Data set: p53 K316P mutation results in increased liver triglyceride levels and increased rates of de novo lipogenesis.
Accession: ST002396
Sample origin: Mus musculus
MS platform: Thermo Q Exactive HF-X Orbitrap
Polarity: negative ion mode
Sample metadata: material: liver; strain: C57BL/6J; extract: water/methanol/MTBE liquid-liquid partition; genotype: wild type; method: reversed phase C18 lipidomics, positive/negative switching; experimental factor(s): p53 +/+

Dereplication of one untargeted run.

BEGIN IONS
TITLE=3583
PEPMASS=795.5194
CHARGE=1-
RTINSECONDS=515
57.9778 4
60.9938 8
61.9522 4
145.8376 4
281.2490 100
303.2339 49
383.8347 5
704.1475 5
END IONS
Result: Best ion formula, uncertain: C44H76O10P-.
Annotated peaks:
m/z 60.9938 CHO3-
m/z 281.2490 C18H33O2-
m/z 303.2339 C20H31O2-

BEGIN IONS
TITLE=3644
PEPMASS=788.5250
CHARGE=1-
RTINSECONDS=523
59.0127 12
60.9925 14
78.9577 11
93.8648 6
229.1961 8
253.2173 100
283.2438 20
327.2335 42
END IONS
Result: Ion C45H75NO8P-, likely [M-H]- of C45H76NO8P; structure open. Likely class: Glycerophospholipids. Estimated probability 0.97.
Annotated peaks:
m/z 60.9925 CHO3-
m/z 229.1961 C17H25-
m/z 253.2173 C16H29O2-
m/z 283.2438 C21H31-
m/z 327.2335 C22H31O2-
Chance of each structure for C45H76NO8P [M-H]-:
CCC=CCC=CCC=CCC=CCC=CCC=CCCC(=O)OC(COC(=O)CCCCCCCC=CCCCCCC)COP(=O)(O)OCCN(C)C, p=0.25
CCC=CCC=CCC=CCC=CCC=CCC=CCCC(=O)OCC(COP(=O)(O)OCCN(C)C)OC(=O)CCCCCCCC=CCCCCCC, p=0.20
none of these, p=0.55

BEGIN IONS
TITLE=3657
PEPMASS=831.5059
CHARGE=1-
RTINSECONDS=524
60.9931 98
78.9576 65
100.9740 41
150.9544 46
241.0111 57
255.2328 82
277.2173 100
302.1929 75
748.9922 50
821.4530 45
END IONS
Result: Level 3: PI 16:0_18:3 | C43H77O13P | [M-H]-.
Annotated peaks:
m/z 60.9931 CHO3-
m/z 255.2328 C16H31O2-
m/z 277.2173 C18H29O2-
